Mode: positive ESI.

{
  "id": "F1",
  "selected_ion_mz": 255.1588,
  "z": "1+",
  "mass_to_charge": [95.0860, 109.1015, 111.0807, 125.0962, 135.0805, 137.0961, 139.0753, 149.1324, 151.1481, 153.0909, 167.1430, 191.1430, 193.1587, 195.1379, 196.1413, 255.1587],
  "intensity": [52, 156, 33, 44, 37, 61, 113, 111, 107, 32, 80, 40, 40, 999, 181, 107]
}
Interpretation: Composition C14H23O4+; not identified further. Elutes at 4.2 min.
Peak assignments: m/z 95.0860 C7H11+; m/z 109.1015 C8H13+; m/z 137.0961 C9H13O+; m/z 139.0753 C8H11O2+; m/z 149.1324 C11H17+; m/z 151.1481 C11H19+; m/z 167.1430 C11H19O+ (C3H4O3 lost); m/z 191.1430 C13H19O+ (CH2O2 + H2O lost); m/z 195.1379 C12H19O2+ (C2H4O2 lost); m/z 255.1587 C14H23O4+ precursor

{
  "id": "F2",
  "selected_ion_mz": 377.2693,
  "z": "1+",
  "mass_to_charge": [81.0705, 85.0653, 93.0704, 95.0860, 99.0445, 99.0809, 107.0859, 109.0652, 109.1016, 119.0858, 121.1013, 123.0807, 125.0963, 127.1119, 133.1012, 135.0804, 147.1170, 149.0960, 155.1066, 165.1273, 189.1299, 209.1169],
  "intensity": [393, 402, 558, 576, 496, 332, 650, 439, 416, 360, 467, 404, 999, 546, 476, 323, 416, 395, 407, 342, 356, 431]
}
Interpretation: Ion formula probably C23H37O4+. Elutes at 4.3 min.
Peak assignments: m/z 81.0705 C6H9+; m/z 85.0653 C5H9O+; m/z 93.0704 C7H9+; m/z 95.0860 C7H11+; m/z 99.0445 C5H7O2+; m/z 99.0809 C6H11O+; m/z 107.0859 C8H11+; m/z 109.0652 C7H9O+; m/z 109.1016 C8H13+; m/z 119.0858 C9H11+; m/z 121.1013 C9H13+; m/z 127.1119 C8H15O+; m/z 133.1012 C10H13+; m/z 135.0804 C9H11O+; m/z 147.1170 C11H15+; m/z 149.0960 C10H13O+; m/z 155.1066 C9H15O2+; m/z 165.1273 C11H17O+; m/z 209.1169 C12H17O3+

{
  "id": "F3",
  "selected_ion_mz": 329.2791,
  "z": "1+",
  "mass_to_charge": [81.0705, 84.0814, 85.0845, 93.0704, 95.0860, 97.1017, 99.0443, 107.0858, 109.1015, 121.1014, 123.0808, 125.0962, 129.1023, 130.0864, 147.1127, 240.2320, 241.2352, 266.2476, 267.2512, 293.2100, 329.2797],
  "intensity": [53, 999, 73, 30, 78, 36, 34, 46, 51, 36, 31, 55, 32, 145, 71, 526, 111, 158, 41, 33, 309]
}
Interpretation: Ion C18H37N2O3+, likely [M+H]+ of C18H36N2O3; structure open. Likely class: Carboxylic acids and derivatives. Elutes at 4.3 min.
Peak assignments: m/z 81.0705 C6H9+; m/z 84.0814 C5H10N+; m/z 95.0860 C7H11+; m/z 107.0858 C8H11+; m/z 109.1015 C8H13+; m/z 130.0864 C6H12NO2+; m/z 147.1127 C6H15N2O2+; m/z 240.2320 C15H30NO+ (C3H7NO2 lost); m/z 266.2476 C17H32NO+ (CH5NO2 lost); m/z 329.2797 C18H37N2O3+ precursor
Possible structures for C18H36N2O3 [M+H]+ (probability): Lauroyl Lysine, CCCCCCCCCCCC(=O)NCCCCC(N)C(=O)O 0.26; Lys-C12:0, CCCCCCCCCCCC(=O)NC(CCCCN)C(=O)O 0.08; not listed 0.66

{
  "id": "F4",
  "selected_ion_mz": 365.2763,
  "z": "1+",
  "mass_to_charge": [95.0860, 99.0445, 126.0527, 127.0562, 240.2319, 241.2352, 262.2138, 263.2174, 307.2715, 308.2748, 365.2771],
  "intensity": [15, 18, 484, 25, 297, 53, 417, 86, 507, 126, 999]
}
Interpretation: [M+Na]+ of C19H38N2O3: Lauramidopropyl betaine, CCCCCCCCCCCC(=O)NCCC[N+](C)(C)CC(=O)[O-], or an isomer much like it. Likely class: Carboxylic acids and derivatives. Elutes at 4.3 min.
Peak assignments: m/z 126.0527 C4H9NNaO2+; m/z 240.2319 C15H30NO+; m/z 262.2138 C15H29NNaO+; m/z 307.2715 C17H36N2NaO+ (C2H2O2 lost); m/z 365.2771 C19H38N2NaO3+ precursor
Possible structures for C19H38N2O3 [M+Na]+ (probability): Lauramidopropyl betaine, CCCCCCCCCCCC(=O)NCCC[N+](C)(C)CC(=O)[O-] 0.91; not listed 0.09

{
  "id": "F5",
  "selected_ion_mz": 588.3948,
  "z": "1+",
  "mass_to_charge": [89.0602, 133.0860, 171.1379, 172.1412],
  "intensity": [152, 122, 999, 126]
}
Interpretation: Ion C27H58NO12+, likely [M+NH4]+ of C27H54O12; structure open. Likely class: Glycerolipids. Elutes at 4.3 min.
Peak assignments: m/z 89.0602 C4H9O2+; m/z 133.0860 C6H13O3+; m/z 171.1379 C10H19O2+
Possible structures for C27H54O12 [M+NH4]+ (probability): CCCCCCCC(=O)OCCOCCOCCOCCOCC(O)COCCOCCOCCOCCO 0.48; CCCCCCCC(=O)OCCOCCOCCOCCOCCOCCOCCOCCOCC(O)CO 0.08; not listed 0.44

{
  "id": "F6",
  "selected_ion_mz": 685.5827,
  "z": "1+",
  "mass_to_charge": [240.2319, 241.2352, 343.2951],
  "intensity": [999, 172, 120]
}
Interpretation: Composition C38H77N4O6+; not identified further. Elutes at 4.3 min.
Peak assignments: m/z 240.2319 C15H30NO+; m/z 343.2951 C19H39N2O3+
Possible structures for C19H38N2O3 [2M+H]+ (probability): Lauramidopropyl betaine, CCCCCCCCCCCC(=O)NCCC[N+](C)(C)CC(=O)[O-] 0.30; not listed 0.70

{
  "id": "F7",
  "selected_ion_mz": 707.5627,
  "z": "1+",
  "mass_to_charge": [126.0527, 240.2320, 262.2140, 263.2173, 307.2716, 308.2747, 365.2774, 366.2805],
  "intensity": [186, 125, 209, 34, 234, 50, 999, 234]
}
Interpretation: Composition C38H76N4NaO6+; not identified further. Likely class: Carboxylic acids and derivatives. Elutes at 4.3 min.
Peak assignments: m/z 126.0527 C4H9NNaO2+; m/z 240.2320 C15H30NO+

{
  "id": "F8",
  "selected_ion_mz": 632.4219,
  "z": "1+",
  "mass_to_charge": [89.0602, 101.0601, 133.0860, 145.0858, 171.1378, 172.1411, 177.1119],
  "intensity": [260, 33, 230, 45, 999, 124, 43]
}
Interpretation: Ion C29H62NO13+, likely [M+NH4]+ of C29H58O13; structure open. Elutes at 4.3 min.
Peak assignments: m/z 89.0602 C4H9O2+; m/z 133.0860 C6H13O3+; m/z 145.0858 C7H13O3+; m/z 171.1378 C10H19O2+; m/z 177.1119 C8H17O4+
Possible structures for C29H58O13 [M+NH4]+ (probability): CCCCCCCC(=O)OCCOCCOCCOCCOCCOCC(O)COCCOCCOCCOCCO (in silico) 0.09; CCCCCCCC(=O)OCCOCCOCCOCCOCCOCCOCCOCCOCCOCC(O)CO (in silico) 0.06; not listed 0.85

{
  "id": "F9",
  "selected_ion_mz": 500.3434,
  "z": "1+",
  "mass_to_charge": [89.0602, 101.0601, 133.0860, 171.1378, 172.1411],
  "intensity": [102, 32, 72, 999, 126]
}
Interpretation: Ion C23H50NO10+, likely [M+NH4]+ of C23H46O10; structure open. Elutes at 4.3 min.
Peak assignments: m/z 89.0602 C4H9O2+; m/z 133.0860 C6H13O3+; m/z 171.1378 C10H19O2+
Possible structures for C23H46O10 [M+NH4]+ (probability): CCCCCCCC(=O)OCCOCCOCC(O)COCCOCCOCCOCCO (in silico) 0.09; CCCCCCCC(=O)OCCOCC(O)COCCOCCOCCOCCOCCO (in silico) 0.07; not listed 0.84

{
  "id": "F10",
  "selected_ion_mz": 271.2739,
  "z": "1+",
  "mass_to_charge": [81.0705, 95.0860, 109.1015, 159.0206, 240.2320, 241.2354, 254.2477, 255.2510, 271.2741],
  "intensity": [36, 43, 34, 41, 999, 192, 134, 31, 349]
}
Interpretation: Ion C16H35N2O+, likely [M+H]+ of C16H34N2O; structure open. Elutes at 4.4 min.
Peak assignments: m/z 95.0860 C7H11+; m/z 240.2320 C15H30NO+ (CH5N lost); m/z 254.2477 C16H32NO+ (NH3 lost); m/z 271.2741 C16H35N2O+ precursor
Possible structures for C16H34N2O [M+H]+ (probability): N-[3-(methylamino)propyl]dodecanamide, CCCCCCCCCCCC(=O)NCCCNC 0.25; not listed 0.75

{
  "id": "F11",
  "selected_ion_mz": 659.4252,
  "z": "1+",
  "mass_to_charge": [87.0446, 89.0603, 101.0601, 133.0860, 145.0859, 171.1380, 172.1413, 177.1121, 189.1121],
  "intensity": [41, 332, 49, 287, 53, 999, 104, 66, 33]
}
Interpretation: Composition C31H63O14+; not identified further. Likely class: Glycerolipids. Elutes at 4.4 min.
Peak assignments: m/z 87.0446 C4H7O2+; m/z 89.0603 C4H9O2+; m/z 101.0601 C5H9O2+; m/z 133.0860 C6H13O3+; m/z 145.0859 C7H13O3+; m/z 171.1380 C10H19O2+; m/z 177.1121 C8H17O4+

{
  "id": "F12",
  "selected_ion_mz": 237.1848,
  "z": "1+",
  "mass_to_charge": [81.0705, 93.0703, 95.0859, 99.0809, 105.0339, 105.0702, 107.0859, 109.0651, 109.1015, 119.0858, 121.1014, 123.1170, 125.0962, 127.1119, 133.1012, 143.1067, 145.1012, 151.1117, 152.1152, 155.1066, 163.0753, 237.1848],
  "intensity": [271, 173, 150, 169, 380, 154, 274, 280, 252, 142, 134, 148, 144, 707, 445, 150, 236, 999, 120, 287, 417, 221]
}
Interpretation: Composition C15H25O2+; not identified further. Elutes at 4.4 min.
Peak assignments: m/z 81.0705 C6H9+; m/z 93.0703 C7H9+; m/z 95.0859 C7H11+; m/z 99.0809 C6H11O+; m/z 105.0339 C7H5O+; m/z 105.0702 C8H9+; m/z 107.0859 C8H11+; m/z 109.0651 C7H9O+; m/z 109.1015 C8H13+; m/z 119.0858 C9H11+; m/z 121.1014 C9H13+; m/z 123.1170 C9H15+; m/z 127.1119 C8H15O+; m/z 133.1012 C10H13+; m/z 143.1067 C8H15O2+ (C7H10 lost); m/z 151.1117 C10H15O+ (C5H10O lost); m/z 155.1066 C9H15O2+ (C6H10 lost); m/z 237.1848 C15H25O2+ precursor

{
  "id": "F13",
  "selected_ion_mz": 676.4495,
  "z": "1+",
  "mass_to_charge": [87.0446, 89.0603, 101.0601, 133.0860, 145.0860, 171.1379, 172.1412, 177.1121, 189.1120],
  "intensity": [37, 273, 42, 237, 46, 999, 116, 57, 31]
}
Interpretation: Ion C31H66NO14+, likely [M+NH4]+ of C31H62O14; structure open. Elutes at 4.4 min.
Peak assignments: m/z 89.0603 C4H9O2+; m/z 101.0601 C5H9O2+; m/z 133.0860 C6H13O3+; m/z 145.0860 C7H13O3+; m/z 171.1379 C10H19O2+; m/z 177.1121 C8H17O4+
Possible structures for C31H62O14 [M+NH4]+ (probability): CCCCCCCC(=O)OCCOCCOCCOCCOCCOCCOCC(O)COCCOCCOCCOCCO (in silico) 0.11; CCCCCCCC(=O)OCCOCCOCCOCCOCCOCCOCCOCCOCCOCCOCC(O)CO (in silico) 0.04; CCCCCCCC(=O)OCCOCCOCCOCCOCCOCCOCCOCC(O)COCCOCCOCCO (in silico) 0.03; not listed 0.82

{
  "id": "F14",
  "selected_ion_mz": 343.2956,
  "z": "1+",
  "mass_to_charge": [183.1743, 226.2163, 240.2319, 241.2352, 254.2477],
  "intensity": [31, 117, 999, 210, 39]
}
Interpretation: Composition C19H39N2O3+; not identified further. Likely class: Carboxylic acids and derivatives. Elutes at 4.5 min.
Peak assignments: m/z 226.2163 C14H28NO+; m/z 240.2319 C15H30NO+

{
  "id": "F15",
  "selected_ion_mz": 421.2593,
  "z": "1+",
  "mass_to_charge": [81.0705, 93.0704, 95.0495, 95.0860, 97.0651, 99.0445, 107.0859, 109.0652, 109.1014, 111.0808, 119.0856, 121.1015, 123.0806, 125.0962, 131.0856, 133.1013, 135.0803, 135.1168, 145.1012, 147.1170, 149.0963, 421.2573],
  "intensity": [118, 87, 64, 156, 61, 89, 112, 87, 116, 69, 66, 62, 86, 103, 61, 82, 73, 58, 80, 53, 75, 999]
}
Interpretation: Composition C24H37O6+; not identified further. Elutes at 4.5 min.
Peak assignments: m/z 81.0705 C6H9+; m/z 93.0704 C7H9+; m/z 95.0495 C6H7O+; m/z 95.0860 C7H11+; m/z 97.0651 C6H9O+; m/z 99.0445 C5H7O2+; m/z 107.0859 C8H11+; m/z 109.0652 C7H9O+; m/z 109.1014 C8H13+; m/z 111.0808 C7H11O+; m/z 119.0856 C9H11+; m/z 121.1015 C9H13+; m/z 131.0856 C10H11+; m/z 133.1013 C10H13+; m/z 135.0803 C9H11O+; m/z 135.1168 C10H15+; m/z 145.1012 C11H13+; m/z 147.1170 C11H15+; m/z 149.0963 C10H13O+; m/z 421.2573 C24H37O6+ precursor

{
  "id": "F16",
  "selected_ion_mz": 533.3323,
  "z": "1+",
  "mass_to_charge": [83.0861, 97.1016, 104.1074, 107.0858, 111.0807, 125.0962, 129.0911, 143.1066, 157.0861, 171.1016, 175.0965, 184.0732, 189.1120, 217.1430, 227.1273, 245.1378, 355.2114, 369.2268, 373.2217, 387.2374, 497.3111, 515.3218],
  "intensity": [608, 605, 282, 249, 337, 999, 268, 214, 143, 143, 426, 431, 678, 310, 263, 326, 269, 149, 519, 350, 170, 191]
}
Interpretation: Formula only (level 4): C27H48O10, [M+H]+. Elutes at 4.5 min.
Peak assignments: m/z 83.0861 C6H11+; m/z 97.1016 C7H13+; m/z 107.0858 C8H11+; m/z 111.0807 C7H11O+; m/z 129.0911 C7H13O2+; m/z 143.1066 C8H15O2+; m/z 157.0861 C8H13O3+; m/z 171.1016 C9H15O3+; m/z 175.0965 C8H15O4+; m/z 184.0732 C9H12O4+•; m/z 189.1120 C9H17O4+; m/z 217.1430 C11H21O4+; m/z 227.1273 C12H19O4+; m/z 245.1378 C12H21O5+; m/z 355.2114 C19H31O6+; m/z 369.2268 C20H33O6+; m/z 373.2217 C19H33O7+; m/z 387.2374 C20H35O7+; m/z 497.3111 C27H45O8+ (2 H2O lost); m/z 515.3218 C27H47O9+ (H2O lost)

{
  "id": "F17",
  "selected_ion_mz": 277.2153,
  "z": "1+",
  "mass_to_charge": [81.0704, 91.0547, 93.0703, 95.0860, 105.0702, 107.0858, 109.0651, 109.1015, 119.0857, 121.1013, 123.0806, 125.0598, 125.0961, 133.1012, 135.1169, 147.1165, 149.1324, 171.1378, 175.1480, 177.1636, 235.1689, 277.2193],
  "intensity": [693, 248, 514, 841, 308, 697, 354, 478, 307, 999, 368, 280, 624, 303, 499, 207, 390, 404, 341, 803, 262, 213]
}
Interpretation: Composition C18H29O2+; not identified further. Elutes at 4.5 min.
Peak assignments: m/z 81.0704 C6H9+; m/z 91.0547 C7H7+; m/z 93.0703 C7H9+; m/z 95.0860 C7H11+; m/z 105.0702 C8H9+; m/z 107.0858 C8H11+; m/z 109.0651 C7H9O+; m/z 109.1015 C8H13+; m/z 119.0857 C9H11+; m/z 121.1013 C9H13+; m/z 125.0598 C7H9O2+; m/z 133.1012 C10H13+; m/z 135.1169 C10H15+; m/z 147.1165 C11H15+; m/z 149.1324 C11H17+; m/z 171.1378 C10H19O2+; m/z 175.1480 C13H19+; m/z 177.1636 C13H21+; m/z 235.1689 C15H23O2+ (C3H6 lost); m/z 277.2193 C18H29O2+ precursor

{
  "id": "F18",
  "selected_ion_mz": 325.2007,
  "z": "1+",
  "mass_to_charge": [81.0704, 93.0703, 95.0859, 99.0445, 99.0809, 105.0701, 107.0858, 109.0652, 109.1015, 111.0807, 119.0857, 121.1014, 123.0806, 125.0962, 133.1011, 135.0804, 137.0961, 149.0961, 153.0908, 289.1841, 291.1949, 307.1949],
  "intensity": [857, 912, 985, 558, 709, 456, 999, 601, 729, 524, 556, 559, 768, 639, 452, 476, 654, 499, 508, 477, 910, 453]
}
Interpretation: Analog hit: FA 18:3;O2 | [M+H-H2O]+ | delta +31.9898 | +O2. 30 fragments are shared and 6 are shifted. Ion formula C18H29O5+. The formula is firmer than the structure. Elutes at 4.5 min.
Peak assignments: m/z 81.0704 C6H9+; m/z 93.0703 C7H9+; m/z 95.0859 C7H11+; m/z 99.0445 C5H7O2+; m/z 105.0701 C8H9+; m/z 107.0858 C8H11+; m/z 109.0652 C7H9O+; m/z 109.1015 C8H13+; m/z 111.0807 C7H11O+; m/z 119.0857 C9H11+; m/z 121.1014 C9H13+; m/z 133.1011 C10H13+; m/z 135.0804 C9H11O+; m/z 137.0961 C9H13O+; m/z 149.0961 C10H13O+; m/z 153.0908 C9H13O2+

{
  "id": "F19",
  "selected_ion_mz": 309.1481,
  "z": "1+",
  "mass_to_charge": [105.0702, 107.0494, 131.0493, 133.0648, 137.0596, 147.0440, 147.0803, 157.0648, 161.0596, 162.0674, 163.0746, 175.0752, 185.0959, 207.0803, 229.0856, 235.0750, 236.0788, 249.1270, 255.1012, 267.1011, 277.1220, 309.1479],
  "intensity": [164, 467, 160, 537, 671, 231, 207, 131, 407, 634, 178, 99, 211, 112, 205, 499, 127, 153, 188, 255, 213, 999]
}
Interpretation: Composition C20H21O3+; not identified further. Elutes at 4.5 min.
Peak assignments: m/z 105.0702 C8H9+; m/z 107.0494 C7H7O+; m/z 131.0493 C9H7O+; m/z 133.0648 C9H9O+; m/z 137.0596 C8H9O2+; m/z 147.0440 C9H7O2+; m/z 147.0803 C10H11O+; m/z 157.0648 C11H9O+; m/z 161.0596 C10H9O2+; m/z 162.0674 C10H10O2+•; m/z 163.0746 C10H11O2+; m/z 175.0752 C11H11O2+; m/z 185.0959 C13H13O+; m/z 207.0803 C15H11O+; m/z 229.0856 C14H13O3+ (C6H8 lost); m/z 235.0750 C16H11O2+ (C4H10O lost); m/z 249.1270 C18H17O+ (C2H4O2 lost); m/z 255.1012 C16H15O3+ (C4H6 lost); m/z 267.1011 C17H15O3+ (C3H6 lost); m/z 277.1220 C19H17O2+ (CH4O lost); m/z 309.1479 C20H21O3+ precursor

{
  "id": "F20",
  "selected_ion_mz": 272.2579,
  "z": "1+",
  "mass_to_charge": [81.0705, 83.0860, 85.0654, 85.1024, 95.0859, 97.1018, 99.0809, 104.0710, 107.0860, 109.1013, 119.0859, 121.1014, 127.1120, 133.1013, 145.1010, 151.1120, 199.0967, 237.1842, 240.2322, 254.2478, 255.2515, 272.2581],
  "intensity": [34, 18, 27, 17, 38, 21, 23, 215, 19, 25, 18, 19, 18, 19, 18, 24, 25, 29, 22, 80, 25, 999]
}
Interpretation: Composition C16H34NO2+; not identified further. Elutes at 4.6 min.
Peak assignments: m/z 81.0705 C6H9+; m/z 83.0860 C6H11+; m/z 85.0654 C5H9O+; m/z 95.0859 C7H11+; m/z 97.1018 C7H13+; m/z 99.0809 C6H11O+; m/z 104.0710 C4H10NO2+; m/z 107.0860 C8H11+; m/z 109.1013 C8H13+; m/z 119.0859 C9H11+; m/z 121.1014 C9H13+; m/z 127.1120 C8H15O+; m/z 133.1013 C10H13+; m/z 240.2322 C15H30NO+ (CH4O lost); m/z 254.2478 C16H32NO+ (H2O lost); m/z 272.2581 C16H34NO2+ precursor

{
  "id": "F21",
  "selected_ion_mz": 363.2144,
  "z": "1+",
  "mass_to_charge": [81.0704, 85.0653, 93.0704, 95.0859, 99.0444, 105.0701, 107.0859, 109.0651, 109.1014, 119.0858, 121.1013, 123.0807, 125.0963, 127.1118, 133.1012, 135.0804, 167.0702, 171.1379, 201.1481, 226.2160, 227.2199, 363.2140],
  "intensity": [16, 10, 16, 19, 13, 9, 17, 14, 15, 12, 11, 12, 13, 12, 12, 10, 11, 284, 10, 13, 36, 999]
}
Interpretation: Composition C19H32NaO5+; not identified further. This ion alone may not settle the call. Elutes at 4.6 min.
Peak assignments: m/z 81.0704 C6H9+; m/z 93.0704 C7H9+; m/z 95.0859 C7H11+; m/z 99.0444 C5H7O2+; m/z 107.0859 C8H11+; m/z 109.0651 C7H9O+; m/z 109.1014 C8H13+; m/z 119.0858 C9H11+; m/z 121.1013 C9H13+; m/z 127.1118 C8H15O+; m/z 133.1012 C10H13+; m/z 171.1379 C10H19O2+; m/z 363.2140 C19H32NaO5+ precursor

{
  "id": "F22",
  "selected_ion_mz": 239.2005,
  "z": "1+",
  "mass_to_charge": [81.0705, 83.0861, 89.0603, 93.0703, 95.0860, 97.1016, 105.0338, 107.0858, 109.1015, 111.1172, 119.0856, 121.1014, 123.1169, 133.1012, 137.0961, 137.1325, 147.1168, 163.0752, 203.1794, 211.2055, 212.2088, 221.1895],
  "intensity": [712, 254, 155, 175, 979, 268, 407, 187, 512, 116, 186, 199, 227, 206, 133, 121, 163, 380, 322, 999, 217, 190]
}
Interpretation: Composition C15H27O2+; not identified further. Elutes at 4.6 min.
Peak assignments: m/z 81.0705 C6H9+; m/z 83.0861 C6H11+; m/z 93.0703 C7H9+; m/z 95.0860 C7H11+; m/z 97.1016 C7H13+; m/z 107.0858 C8H11+; m/z 109.1015 C8H13+; m/z 111.1172 C8H15+; m/z 119.0856 C9H11+; m/z 121.1014 C9H13+; m/z 123.1169 C9H15+; m/z 137.0961 C9H13O+; m/z 137.1325 C10H17+; m/z 203.1794 C15H23+ (2 H2O lost); m/z 211.2055 C14H27O+ (CO lost); m/z 221.1895 C15H25O+ (H2O lost)

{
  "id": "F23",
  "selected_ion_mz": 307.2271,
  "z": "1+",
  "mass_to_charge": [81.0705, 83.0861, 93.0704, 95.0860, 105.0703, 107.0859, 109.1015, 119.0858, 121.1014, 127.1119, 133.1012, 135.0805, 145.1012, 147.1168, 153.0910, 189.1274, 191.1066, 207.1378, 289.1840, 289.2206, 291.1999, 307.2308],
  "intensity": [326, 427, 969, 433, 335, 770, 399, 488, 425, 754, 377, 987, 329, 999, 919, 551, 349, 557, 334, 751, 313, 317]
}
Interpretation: Ion C19H31O3+, likely [M+H]+ of C19H30O3; structure open. Elutes at 4.7 min.
Peak assignments: m/z 81.0705 C6H9+; m/z 83.0861 C6H11+; m/z 93.0704 C7H9+; m/z 95.0860 C7H11+; m/z 105.0703 C8H9+; m/z 107.0859 C8H11+; m/z 109.1015 C8H13+; m/z 119.0858 C9H11+; m/z 121.1014 C9H13+; m/z 127.1119 C8H15O+; m/z 133.1012 C10H13+; m/z 135.0805 C9H11O+; m/z 145.1012 C11H13+; m/z 147.1168 C11H15+; m/z 153.0910 C9H13O2+; m/z 189.1274 C13H17O+; m/z 191.1066 C12H15O2+; m/z 207.1378 C13H19O2+; m/z 307.2308 C19H31O3+ precursor

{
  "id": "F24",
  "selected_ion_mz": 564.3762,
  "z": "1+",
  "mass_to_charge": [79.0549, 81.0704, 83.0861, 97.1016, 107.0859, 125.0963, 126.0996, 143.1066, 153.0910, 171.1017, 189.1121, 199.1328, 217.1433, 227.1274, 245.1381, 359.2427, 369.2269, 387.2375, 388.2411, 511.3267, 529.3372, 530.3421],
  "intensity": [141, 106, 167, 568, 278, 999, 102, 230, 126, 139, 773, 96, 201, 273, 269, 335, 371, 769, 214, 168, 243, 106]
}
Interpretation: Ion C28H54NO10+, likely [M+NH4]+ of C28H50O10; structure open. Elutes at 4.7 min.
Peak assignments: m/z 79.0549 C6H7+; m/z 81.0704 C6H9+; m/z 83.0861 C6H11+; m/z 97.1016 C7H13+; m/z 107.0859 C8H11+; m/z 143.1066 C8H15O2+; m/z 153.0910 C9H13O2+; m/z 171.1017 C9H15O3+; m/z 189.1121 C9H17O4+; m/z 199.1328 C11H19O3+; m/z 217.1433 C11H21O4+; m/z 227.1274 C12H19O4+; m/z 245.1381 C12H21O5+; m/z 359.2427 C19H35O6+; m/z 387.2375 C20H35O7+; m/z 511.3267 C28H47O8+ (2 H2O + NH3 lost); m/z 529.3372 C28H49O9+ (H2O + NH3 lost)

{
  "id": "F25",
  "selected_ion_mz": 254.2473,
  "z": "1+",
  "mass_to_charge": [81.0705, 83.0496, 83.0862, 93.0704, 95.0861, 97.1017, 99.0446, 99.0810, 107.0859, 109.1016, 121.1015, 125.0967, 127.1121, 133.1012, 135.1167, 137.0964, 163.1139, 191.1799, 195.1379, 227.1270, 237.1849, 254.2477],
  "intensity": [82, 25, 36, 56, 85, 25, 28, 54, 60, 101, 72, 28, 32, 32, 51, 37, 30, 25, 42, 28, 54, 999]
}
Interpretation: Composition C16H32NO+; not identified further. This ion alone may not settle the call. Elutes at 4.8 min.
Peak assignments: m/z 81.0705 C6H9+; m/z 83.0496 C5H7O+; m/z 83.0862 C6H11+; m/z 93.0704 C7H9+; m/z 95.0861 C7H11+; m/z 97.1017 C7H13+; m/z 99.0810 C6H11O+; m/z 107.0859 C8H11+; m/z 109.1016 C8H13+; m/z 121.1015 C9H13+; m/z 127.1121 C8H15O+; m/z 133.1012 C10H13+; m/z 135.1167 C10H15+; m/z 137.0964 C9H13O+; m/z 191.1799 C14H23+ (C2H9NO lost); m/z 254.2477 C16H32NO+ precursor

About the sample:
Sample origin: Homo sapiens
Mass spectrometer: Q Exactive
Preparation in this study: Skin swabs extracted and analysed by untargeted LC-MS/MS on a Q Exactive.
Material: skin swab
Data set: MS Person Group 2
Keywords: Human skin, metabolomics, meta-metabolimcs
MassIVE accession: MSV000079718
